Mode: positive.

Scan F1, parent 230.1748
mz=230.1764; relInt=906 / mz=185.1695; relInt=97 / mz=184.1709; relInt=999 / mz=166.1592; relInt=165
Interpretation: C12H24NO3+; most likely C12H23NO3 as [M+H]+. No structure assigned. Class: Carboxylic acids and derivatives. Eluted at 2.7 min.
Assigned peaks: 166.1592 C11H20N+ (CH2O2 + H2O lost); 184.1709 C11H22NO+ (CH2O2 lost); 230.1764 precursor

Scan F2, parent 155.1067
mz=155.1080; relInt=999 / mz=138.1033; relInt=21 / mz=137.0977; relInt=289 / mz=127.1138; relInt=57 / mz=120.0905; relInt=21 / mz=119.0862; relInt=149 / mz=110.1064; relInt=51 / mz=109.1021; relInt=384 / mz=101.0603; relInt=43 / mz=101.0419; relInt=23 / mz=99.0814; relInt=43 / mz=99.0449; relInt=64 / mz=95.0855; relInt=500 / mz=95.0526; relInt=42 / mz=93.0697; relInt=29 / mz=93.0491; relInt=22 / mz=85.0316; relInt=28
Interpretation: Composition C9H15O2+; not identified further. Eluted at 3.5 min.
Assigned peaks: 93.0697 C7H9+ (C2H6O2 lost); 95.0855 C7H11+ (C2H4O2 lost); 99.0449 C5H7O2+ (C4H8 lost); 99.0814 C6H11O+ (C3H4O lost); 101.0603 C5H9O2+ (C4H6 lost); 109.1021 C8H13+ (CH2O2 lost); 119.0862 C9H11+ (2 H2O lost); 137.0977 C9H13O+ (H2O lost); 155.1080 precursor

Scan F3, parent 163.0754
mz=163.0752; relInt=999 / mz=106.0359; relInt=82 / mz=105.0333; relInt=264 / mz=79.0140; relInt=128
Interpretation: C10H11O2+; most likely C10H10O2 as [M+H]+. No structure assigned. Eluted at 3.8 min.
Assigned peaks: 105.0333 C7H5O+ (C3H6O lost); 163.0752 precursor
Ranked candidates for C10H10O2 [M+H]+: 0.16 Benzoylacetone, CC(=O)CC(=O)c1ccccc1; 0.11 Allyl benzoate, C=CCOC(=O)c1ccccc1; 0.07 C=C(C=O)C1C=CC(C=O)=CC1 (in silico); 0.66 none of these

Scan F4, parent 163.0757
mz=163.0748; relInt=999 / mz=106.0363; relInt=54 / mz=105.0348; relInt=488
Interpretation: Composition C10H11O2+; not identified further. Eluted at 4.1 min.
Assigned peaks: 105.0348 C7H5O+ (C3H6O lost); 163.0748 precursor
Ranked candidates: 0.38 Allyl benzoate, C=CCOC(=O)c1ccccc1 as [M+H]+; 0.11 Benzoylacetone, CC(=O)CC(=O)c1ccccc1 as [M+H]+; 0.06 3-hydroxypropyl benzoate, O=C(OCCCO)c1ccccc1 as [M+H-H2O]+; 0.45 none of these

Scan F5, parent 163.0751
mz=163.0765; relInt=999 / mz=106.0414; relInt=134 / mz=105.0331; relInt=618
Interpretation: Composition C10H11O2+; not identified further. Eluted at 4.8 min.
Assigned peaks: 105.0331 C7H5O+ (C3H6O lost); 163.0765 precursor
Ranked candidates for C10H10O2 [M+H]+: 0.28 Benzoylacetone, CC(=O)CC(=O)c1ccccc1; 0.18 Allyl benzoate, C=CCOC(=O)c1ccccc1; 0.54 none of these

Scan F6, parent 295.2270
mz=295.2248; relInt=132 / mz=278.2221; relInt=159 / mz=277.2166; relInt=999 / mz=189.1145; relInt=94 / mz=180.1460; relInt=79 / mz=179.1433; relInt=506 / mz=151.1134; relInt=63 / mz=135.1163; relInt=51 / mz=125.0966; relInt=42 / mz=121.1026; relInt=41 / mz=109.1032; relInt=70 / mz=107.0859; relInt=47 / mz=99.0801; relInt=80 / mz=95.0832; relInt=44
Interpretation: C18H30O3, [M+H]+: FA 18:3;O or an isomer (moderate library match). Eluted at 6.0 min.
Assigned peaks: 99.0801 C6H11O+ (C12H20O2 lost); 107.0859 C8H11+ (C10H20O3 lost); 121.1026 C9H13+ (C9H18O3 lost); 135.1163 C10H15+ (C8H16O3 lost); 151.1134 C10H15O+ (C8H16O2 lost); 179.1433 C12H19O+ (C6H12O2 lost); 277.2166 C18H29O2+ (H2O lost); 295.2248 precursor

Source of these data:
Sample origin: Homo sapiens
Mass spectrometer: maXis
Preparation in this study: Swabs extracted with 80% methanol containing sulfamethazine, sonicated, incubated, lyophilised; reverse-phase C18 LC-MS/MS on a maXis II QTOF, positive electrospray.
Clinical group: deceased
Material: skin swab
Method: reverse phase C18, positive ESI, maXis II
Treatment: decomposition of donor body outdoors
Extract: 80% methanol
Study: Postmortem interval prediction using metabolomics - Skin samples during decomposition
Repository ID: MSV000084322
